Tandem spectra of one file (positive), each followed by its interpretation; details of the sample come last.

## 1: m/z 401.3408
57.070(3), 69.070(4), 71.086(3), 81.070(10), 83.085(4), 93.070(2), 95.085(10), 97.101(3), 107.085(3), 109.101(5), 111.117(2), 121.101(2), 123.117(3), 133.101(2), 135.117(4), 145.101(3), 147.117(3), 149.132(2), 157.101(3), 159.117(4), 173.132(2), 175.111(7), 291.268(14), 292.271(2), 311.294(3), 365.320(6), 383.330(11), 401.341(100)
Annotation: The ion is C27H45O2+. Class: Steroids and steroid derivatives. Retention time: 9.0 min.
Peak formulas, by exact mass: 57.070: C4H9+; 69.070: C5H9+; 71.086: C5H11+; 81.070: C6H9+; 83.085: C6H11+; 93.070: C7H9+; 95.085: C7H11+; 97.101: C7H13+; 107.085: C8H11+; 109.101: C8H13+; 111.117: C8H15+; 121.101: C9H13+; 123.117: C9H15+; 133.101: C10H13+; 135.117: C10H15+; 145.101: C11H13+; 147.117: C11H15+; 149.132: C11H17+; 157.101: C12H13+; 159.117: C12H15+; 173.132: C13H17+; 175.111: C12H15O+; 291.268: C20H35O+; 311.294: C20H39O2+ (loss of C7H6); 365.320: C27H41+ (loss of 2 H2O); 383.330: C27H43O+ (loss of H2O); 401.341: C27H45O2+ precursor

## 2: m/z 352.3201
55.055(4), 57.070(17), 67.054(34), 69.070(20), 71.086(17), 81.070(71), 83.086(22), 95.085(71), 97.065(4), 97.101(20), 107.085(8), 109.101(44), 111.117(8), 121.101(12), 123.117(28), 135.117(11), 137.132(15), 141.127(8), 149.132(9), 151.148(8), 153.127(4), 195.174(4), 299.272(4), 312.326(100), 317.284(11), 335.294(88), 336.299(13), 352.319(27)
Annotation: The ion is C22H42NO2+. Retention time: 9.7 min.
Peak formulas, by exact mass: 55.055: C4H7+; 57.070: C4H9+; 67.054: C5H7+; 69.070: C5H9+; 71.086: C5H11+; 81.070: C6H9+; 83.086: C6H11+; 95.085: C7H11+; 97.101: C7H13+; 107.085: C8H11+; 109.101: C8H13+; 111.117: C8H15+; 121.101: C9H13+; 123.117: C9H15+; 135.117: C10H15+; 137.132: C10H17+; 141.127: C9H17O+; 149.132: C11H17+; 151.148: C11H19+; 195.174: C13H23O+; 317.284: C22H37O+ (loss of H2O + NH3); 335.294: C22H39O2+ (loss of NH3); 352.319: C22H42NO2+ precursor

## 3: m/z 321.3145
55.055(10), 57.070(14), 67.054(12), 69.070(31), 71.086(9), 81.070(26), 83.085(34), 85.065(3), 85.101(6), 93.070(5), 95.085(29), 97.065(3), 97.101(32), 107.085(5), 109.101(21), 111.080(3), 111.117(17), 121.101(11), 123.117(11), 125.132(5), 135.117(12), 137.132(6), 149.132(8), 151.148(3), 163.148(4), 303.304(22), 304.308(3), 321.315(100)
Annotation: The ion is C22H41O+. Class: Fatty Acyls. Retention time: 9.3 min.
Peak formulas, by exact mass: 55.055: C4H7+; 57.070: C4H9+; 67.054: C5H7+; 69.070: C5H9+; 71.086: C5H11+; 81.070: C6H9+; 83.085: C6H11+; 85.065: C5H9O+; 85.101: C6H13+; 93.070: C7H9+; 95.085: C7H11+; 97.065: C6H9O+; 97.101: C7H13+; 107.085: C8H11+; 109.101: C8H13+; 111.080: C7H11O+; 111.117: C8H15+; 121.101: C9H13+; 123.117: C9H15+; 125.132: C9H17+; 135.117: C10H15+; 137.132: C10H17+; 149.132: C11H17+; 151.148: C11H19+; 163.148: C12H19+; 303.304: C22H39+ (loss of H2O); 321.315: C22H41O+ precursor

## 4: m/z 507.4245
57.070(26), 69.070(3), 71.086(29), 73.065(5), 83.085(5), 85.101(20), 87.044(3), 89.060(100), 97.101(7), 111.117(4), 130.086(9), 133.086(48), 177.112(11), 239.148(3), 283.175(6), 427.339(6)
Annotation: Likely formula C28H58O7 ([M+H]+, ion C28H59O7+). Class: Organooxygen compounds. Retention time: 8.8 min.
Peak formulas, by exact mass: 57.070: C4H9+; 71.086: C5H11+; 73.065: C4H9O+; 83.085: C6H11+; 85.101: C6H13+; 97.101: C7H13+; 283.175: C12H27O7+
Ranked candidates for C28H58O7 [M+H]+: CCCCCCCCCCCCCCCCOCCOCCOCCOCCOCCOCCO (0.27); none of these (0.73)

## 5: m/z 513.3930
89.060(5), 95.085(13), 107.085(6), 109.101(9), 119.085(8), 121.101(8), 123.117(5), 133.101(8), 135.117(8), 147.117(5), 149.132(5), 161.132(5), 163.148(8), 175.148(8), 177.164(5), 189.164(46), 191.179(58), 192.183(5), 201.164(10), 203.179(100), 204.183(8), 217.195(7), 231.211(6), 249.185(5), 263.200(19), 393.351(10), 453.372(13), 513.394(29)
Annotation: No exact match. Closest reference: Ursolic acid 3-acetate, CC(=O)OC1CCC2(C)C(CCC3(C)C2CC=C2C4C(C)C(C)CCC4(C(=O)O)CCC23C)C1(C)C ([M+H]+ 499.3782), shifted by +14.0157 (+CH2). Formula C33H52O4, [M+H]+. Probably one more CH2 (methylated form or homolog); the site is not known. The scaffold is a hypothesis. Retention time: 8.9 min.
Peak formulas, by exact mass: 95.085: C7H11+; 107.085: C8H11+; 109.101: C8H13+; 119.085: C9H11+; 121.101: C9H13+; 123.117: C9H15+; 133.101: C10H13+; 135.117: C10H15+; 147.117: C11H15+; 149.132: C11H17+; 161.132: C12H17+; 163.148: C12H19+; 175.148: C13H19+; 177.164: C13H21+; 189.164: C14H21+; 191.179: C14H23+; 201.164: C15H21+; 203.179: C15H23+; 217.195: C16H25+; 231.211: C17H27+; 249.185: C16H25O2+; 263.200: C17H27O2+; 393.351: C29H45+; 453.372: C31H49O2+ (loss of C2H4O2); 513.394: C33H53O4+ precursor

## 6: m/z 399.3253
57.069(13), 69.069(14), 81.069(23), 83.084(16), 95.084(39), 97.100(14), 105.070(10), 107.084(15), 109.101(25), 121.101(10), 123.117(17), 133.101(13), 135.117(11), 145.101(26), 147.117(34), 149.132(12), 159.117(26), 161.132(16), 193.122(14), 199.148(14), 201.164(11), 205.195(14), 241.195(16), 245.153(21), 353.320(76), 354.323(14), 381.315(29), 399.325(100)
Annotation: The ion is C27H43O2+. Retention time: 8.7 min.
Peak formulas, by exact mass: 57.069: C4H9+; 69.069: C5H9+; 105.070: C8H9+; 109.101: C8H13+; 121.101: C9H13+; 123.117: C9H15+; 133.101: C10H13+; 135.117: C10H15+; 145.101: C11H13+; 147.117: C11H15+; 149.132: C11H17+; 159.117: C12H15+; 161.132: C12H17+; 193.122: C12H17O2+; 199.148: C15H19+; 201.164: C15H21+; 205.195: C15H25+; 241.195: C18H25+; 245.153: C16H21O2+; 353.320: C26H41+ (loss of CH2O2); 381.315: C27H41O+ (loss of H2O); 399.325: C27H43O2+ precursor

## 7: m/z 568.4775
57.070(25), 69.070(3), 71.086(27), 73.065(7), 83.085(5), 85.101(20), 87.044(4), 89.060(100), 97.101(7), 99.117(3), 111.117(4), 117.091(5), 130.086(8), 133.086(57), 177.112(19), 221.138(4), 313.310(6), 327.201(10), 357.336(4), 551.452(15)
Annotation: The ion is C30H66NO8+. Retention time: 8.7 min.
Peak formulas, by exact mass: 57.070: C4H9+; 71.086: C5H11+; 73.065: C4H9O+; 83.085: C6H11+; 85.101: C6H13+; 87.044: C4H7O2+; 97.101: C7H13+; 117.091: C6H13O2+; 327.201: C14H31O8+; 551.452: C30H63O8+ (loss of NH3)

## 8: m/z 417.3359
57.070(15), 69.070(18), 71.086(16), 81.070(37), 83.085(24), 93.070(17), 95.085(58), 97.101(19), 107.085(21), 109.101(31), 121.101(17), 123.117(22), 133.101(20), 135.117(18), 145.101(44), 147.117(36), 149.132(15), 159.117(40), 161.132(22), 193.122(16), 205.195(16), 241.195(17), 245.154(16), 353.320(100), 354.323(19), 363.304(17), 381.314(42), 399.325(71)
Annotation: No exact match. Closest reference: 7alpha-Hydroxycholesterol, CC(C)CCCC(C)C1CCC2C3C(O)C=C4CC(O)CCC4(C)C3CCC12C ([M+H-H2O]+ 385.3465), shifted by +31.9898 (+O2). Ion formula C27H45O3+. Treat the relationship as a lead only. Retention time: 8.7 min.
Peak formulas, by exact mass: 57.070: C4H9+; 69.070: C5H9+; 71.086: C5H11+; 81.070: C6H9+; 83.085: C6H11+; 93.070: C7H9+; 95.085: C7H11+; 97.101: C7H13+; 107.085: C8H11+; 109.101: C8H13+; 121.101: C9H13+; 123.117: C9H15+; 133.101: C10H13+; 135.117: C10H15+; 145.101: C11H13+; 147.117: C11H15+; 149.132: C11H17+; 159.117: C12H15+; 161.132: C12H17+; 193.122: C12H17O2+; 205.195: C15H25+; 241.195: C18H25+; 245.154: C16H21O2+; 399.325: C27H43O2+ (loss of H2O)

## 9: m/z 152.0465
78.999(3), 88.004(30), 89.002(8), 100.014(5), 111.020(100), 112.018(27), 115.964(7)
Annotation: No annotation. Retention time: 9.3 min.

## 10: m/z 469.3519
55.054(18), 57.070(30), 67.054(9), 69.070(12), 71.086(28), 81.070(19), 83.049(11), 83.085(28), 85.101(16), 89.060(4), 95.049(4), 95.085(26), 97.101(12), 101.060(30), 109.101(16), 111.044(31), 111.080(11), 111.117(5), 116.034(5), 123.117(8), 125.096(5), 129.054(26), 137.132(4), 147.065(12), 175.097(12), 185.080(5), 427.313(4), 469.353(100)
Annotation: Formula only (level 4): ion C27H49O6+; adduct uncertain. Retention time: 8.8 min.
Peak formulas, by exact mass: 55.054: C4H7+; 57.070: C4H9+; 67.054: C5H7+; 69.070: C5H9+; 71.086: C5H11+; 81.070: C6H9+; 83.049: C5H7O+; 83.085: C6H11+; 85.101: C6H13+; 95.049: C6H7O+; 95.085: C7H11+; 97.101: C7H13+; 101.060: C5H9O2+; 109.101: C8H13+; 111.044: C6H7O2+; 111.080: C7H11O+; 111.117: C8H15+; 123.117: C9H15+; 125.096: C8H13O+; 129.054: C6H9O3+; 137.132: C10H17+; 147.065: C6H11O4+; 175.097: C8H15O4+; 185.080: C9H13O4+; 469.353: C27H49O6+ precursor

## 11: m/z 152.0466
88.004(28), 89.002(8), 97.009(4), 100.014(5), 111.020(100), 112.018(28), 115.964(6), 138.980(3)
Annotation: No annotation. Retention time: 9.1 min.

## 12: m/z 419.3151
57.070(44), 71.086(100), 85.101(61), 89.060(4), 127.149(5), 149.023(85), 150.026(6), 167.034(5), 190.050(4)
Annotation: The ion is C26H43O4+. Class: Benzene and substituted derivatives. Retention time: 9.6 min.
Peak formulas, by exact mass: 57.070: C4H9+; 71.086: C5H11+; 85.101: C6H13+; 127.149: C9H19+; 149.023: C8H5O3+; 167.034: C8H7O4+

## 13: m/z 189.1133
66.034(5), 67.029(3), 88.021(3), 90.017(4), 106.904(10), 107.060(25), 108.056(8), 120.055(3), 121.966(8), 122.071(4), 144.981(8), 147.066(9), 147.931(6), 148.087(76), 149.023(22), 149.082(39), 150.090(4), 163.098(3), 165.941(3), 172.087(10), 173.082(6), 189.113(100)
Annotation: The ion is C10H13N4+. Retention time: 9.7 min.
Peak formulas, by exact mass: 66.034: C4H4N+; 67.029: C3H3N2+; 107.060: C6H7N2+ (loss of C4H6N2); 108.056: C5H6N3+ (loss of C5H7N); 122.071: C6H8N3+ (loss of C4H5N); 147.066: C7H7N4+ (loss of C3H6); 148.087: C8H10N3+ (loss of C2H3N); 149.082: C7H9N4+ (loss of C3H4); 163.098: C8H11N4+ (loss of C2H2); 172.087: C10H10N3+ (loss of NH3); 173.082: C9H9N4+ (loss of CH4); 189.113: C10H13N4+ precursor

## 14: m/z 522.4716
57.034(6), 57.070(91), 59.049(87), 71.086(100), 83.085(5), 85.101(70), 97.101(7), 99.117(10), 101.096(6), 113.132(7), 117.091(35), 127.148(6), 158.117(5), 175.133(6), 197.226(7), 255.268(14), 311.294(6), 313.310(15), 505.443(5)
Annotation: Likely formula C29H60O6 ([M+NH4]+, ion C29H64NO6+). Class: Organooxygen compounds. Retention time: 9.7 min.
Peak formulas, by exact mass: 57.034: C3H5O+; 57.070: C4H9+; 59.049: C3H7O+; 71.086: C5H11+; 83.085: C6H11+; 85.101: C6H13+; 97.101: C7H13+; 99.117: C7H15+; 101.096: C6H13O+; 113.132: C8H17+; 117.091: C6H13O2+; 127.148: C9H19+; 158.117: C8H16NO2+; 175.133: C9H19O3+; 197.226: C14H29+; 255.268: C17H35O+
Ranked candidates for C29H60O6 [M+NH4]+: CCCCCCCCCCCCCCOCC(C)OCC(C)OCC(C)OCC(C)OCC(C)O (in silico) (0.15); none of these (0.85)

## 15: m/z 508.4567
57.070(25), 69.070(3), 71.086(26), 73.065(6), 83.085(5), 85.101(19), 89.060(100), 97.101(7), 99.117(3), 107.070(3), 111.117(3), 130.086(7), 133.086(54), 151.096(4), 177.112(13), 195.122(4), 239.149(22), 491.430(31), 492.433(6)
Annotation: Likely formula C28H58O6 ([M+NH4]+, ion C28H62NO6+). Class: Organooxygen compounds. Retention time: 9.4 min.
Peak formulas, by exact mass: 57.070: C4H9+; 71.086: C5H11+; 73.065: C4H9O+; 83.085: C6H11+; 85.101: C6H13+; 97.101: C7H13+; 151.096: C6H15O4+; 239.149: C10H23O6+; 491.430: C28H59O6+ (loss of NH3)
Ranked candidates for C28H58O6 [M+NH4]+: 2-[2-[2-[2-(2-octadecoxyethoxy)ethoxy]ethoxy]ethoxy]ethanol, CCCCCCCCCCCCCCCCCCOCCOCCOCCOCCOCCO (0.49); none of these (0.51)

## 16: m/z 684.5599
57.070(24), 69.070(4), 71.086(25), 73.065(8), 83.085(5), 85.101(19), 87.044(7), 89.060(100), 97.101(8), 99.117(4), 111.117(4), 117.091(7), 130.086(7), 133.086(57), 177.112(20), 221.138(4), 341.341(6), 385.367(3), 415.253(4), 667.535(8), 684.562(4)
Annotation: The ion is C36H78NO10+. Class: Organooxygen compounds. Retention time: 9.3 min.
Peak formulas, by exact mass: 57.070: C4H9+; 71.086: C5H11+; 73.065: C4H9O+; 83.085: C6H11+; 85.101: C6H13+; 87.044: C4H7O2+; 97.101: C7H13+; 111.117: C8H15+; 117.091: C6H13O2+; 341.341: C22H45O2+; 667.535: C36H75O10+ (loss of NH3); 684.562: C36H78NO10+ precursor

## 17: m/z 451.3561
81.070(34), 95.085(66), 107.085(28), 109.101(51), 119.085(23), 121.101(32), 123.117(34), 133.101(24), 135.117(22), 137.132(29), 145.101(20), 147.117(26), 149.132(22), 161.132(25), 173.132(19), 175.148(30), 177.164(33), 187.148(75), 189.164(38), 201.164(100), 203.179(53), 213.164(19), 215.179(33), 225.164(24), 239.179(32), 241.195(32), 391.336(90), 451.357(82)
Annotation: Level 2: methyl betulonate | C31H48O3 | [M+H-H2O]+ | O(C)C(=O)C12CCC(C(=C)C)C1C1CCC3C4(C)CCC(=O)C(C)(C)C4CCC3(C)C1(C)CC2. Retention time: 8.9 min.
Peak formulas, by exact mass: 81.070: C6H9+; 95.085: C7H11+; 107.085: C8H11+; 109.101: C8H13+; 119.085: C9H11+; 121.101: C9H13+; 123.117: C9H15+; 133.101: C10H13+; 135.117: C10H15+; 137.132: C10H17+; 145.101: C11H13+; 147.117: C11H15+; 149.132: C11H17+; 161.132: C12H17+; 173.132: C13H17+; 175.148: C13H19+; 177.164: C13H21+; 187.148: C14H19+; 189.164: C14H21+; 201.164: C15H21+; 203.179: C15H23+; 213.164: C16H21+; 215.179: C16H23+; 239.179: C18H23+; 241.195: C18H25+; 391.336: C29H43+ (loss of C2H4O2); 451.357: C31H47O2+ precursor

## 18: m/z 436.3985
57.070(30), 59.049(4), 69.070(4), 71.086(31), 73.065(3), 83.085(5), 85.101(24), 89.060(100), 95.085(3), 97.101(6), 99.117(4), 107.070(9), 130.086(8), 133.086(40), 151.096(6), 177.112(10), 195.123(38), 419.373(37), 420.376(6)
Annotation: Likely formula C24H50O5 ([M+NH4]+, ion C24H54NO5+). Class: Organooxygen compounds. Retention time: 8.8 min.
Peak formulas, by exact mass: 57.070: C4H9+; 71.086: C5H11+; 83.085: C6H11+; 85.101: C6H13+; 97.101: C7H13+; 99.117: C7H15+; 107.070: C4H11O3+; 151.096: C6H15O4+; 195.123: C8H19O5+; 419.373: C24H51O5+ (loss of NH3)
Ranked candidates for C24H50O5 [M+NH4]+: 2-[2-[2-(2-hexadecoxyethoxy)ethoxy]ethoxy]ethanol, CCCCCCCCCCCCCCCCOCCOCCOCCOCCO (0.43); none of these (0.57)

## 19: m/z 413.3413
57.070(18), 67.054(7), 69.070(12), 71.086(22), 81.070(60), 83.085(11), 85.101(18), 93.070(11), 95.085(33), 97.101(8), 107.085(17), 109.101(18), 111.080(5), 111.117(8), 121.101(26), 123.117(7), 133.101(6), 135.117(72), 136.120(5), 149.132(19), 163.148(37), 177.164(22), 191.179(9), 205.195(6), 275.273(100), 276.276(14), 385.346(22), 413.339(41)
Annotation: The ion is C28H45O2+. Retention time: 8.8 min.
Peak formulas, by exact mass: 57.070: C4H9+; 67.054: C5H7+; 69.070: C5H9+; 71.086: C5H11+; 81.070: C6H9+; 83.085: C6H11+; 85.101: C6H13+; 93.070: C7H9+; 95.085: C7H11+; 97.101: C7H13+; 107.085: C8H11+; 109.101: C8H13+; 111.080: C7H11O+; 111.117: C8H15+; 121.101: C9H13+; 123.117: C9H15+; 133.101: C10H13+; 135.117: C10H15+; 149.132: C11H17+; 163.148: C12H19+; 177.164: C13H21+; 191.179: C14H23+; 205.195: C15H25+; 275.273: C20H35+; 385.346: C27H45O+ (loss of CO); 413.339: C28H45O2+ precursor

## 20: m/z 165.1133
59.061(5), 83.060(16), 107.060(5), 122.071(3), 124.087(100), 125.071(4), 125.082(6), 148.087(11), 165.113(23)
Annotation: The ion is C8H13N4+. Retention time: 9.6 min.
Peak formulas, by exact mass: 59.061: C2H7N2+; 83.060: C4H7N2+ (loss of C4H6N2); 107.060: C6H7N2+ (loss of C2H6N2); 124.087: C6H10N3+ (loss of C2H3N); 125.082: C5H9N4+ (loss of C3H4); 148.087: C8H10N3+ (loss of NH3); 165.113: C8H13N4+ precursor

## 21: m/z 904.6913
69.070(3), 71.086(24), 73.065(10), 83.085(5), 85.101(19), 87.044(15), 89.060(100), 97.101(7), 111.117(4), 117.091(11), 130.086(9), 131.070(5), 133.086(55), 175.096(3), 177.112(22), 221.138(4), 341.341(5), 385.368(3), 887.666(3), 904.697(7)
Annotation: Likely formula C46H94O15 ([M+NH4]+, ion C46H98NO15+). Retention time: 9.2 min.
Peak formulas, by exact mass: 71.086: C5H11+; 73.065: C4H9O+; 83.085: C6H11+; 85.101: C6H13+; 87.044: C4H7O2+; 89.060: C4H9O2+; 97.101: C7H13+; 111.117: C8H15+; 117.091: C6H13O2+; 131.070: C6H11O3+; 133.086: C6H13O3+; 177.112: C8H17O4+; 221.138: C10H21O5+; 341.341: C22H45O2+; 904.697: C46H98NO15+ precursor
Ranked candidates for C46H94O15 [M+NH4]+: CCCCCCCCCCCCCCCCCCOCCOCCOCCOCCOCCOCCOCCOCCOCCOCCOCCOCCOCCOCCO (0.49); none of these (0.51)

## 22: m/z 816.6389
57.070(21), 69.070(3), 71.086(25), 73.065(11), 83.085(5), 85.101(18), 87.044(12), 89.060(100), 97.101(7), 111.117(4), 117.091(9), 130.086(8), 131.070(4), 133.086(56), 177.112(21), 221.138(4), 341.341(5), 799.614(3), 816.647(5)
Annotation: Likely formula C42H86O13 ([M+NH4]+, ion C42H90NO13+). Retention time: 9.3 min.
Peak formulas, by exact mass: 57.070: C4H9+; 71.086: C5H11+; 73.065: C4H9O+; 83.085: C6H11+; 85.101: C6H13+; 87.044: C4H7O2+; 89.060: C4H9O2+; 97.101: C7H13+; 111.117: C8H15+; 117.091: C6H13O2+; 133.086: C6H13O3+; 177.112: C8H17O4+; 341.341: C22H45O2+; 816.647: C42H90NO13+ precursor
Ranked candidates for C42H86O13 [M+NH4]+: CCCCCCCCCCCCCCCCCCOCCOCCOCCOCCOCCOCCOCCOCCOCCOCCOCCOCCO (0.49); none of these (0.51)

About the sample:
Source given for the study: built environment
Mass spectrometer: Q Exactive
Setting: research building
Material: metal surface swab
Method: C18 positive ESI Q Exactive Plus
Extract: 50% ethanol
Surface location: building_door_handle
Title: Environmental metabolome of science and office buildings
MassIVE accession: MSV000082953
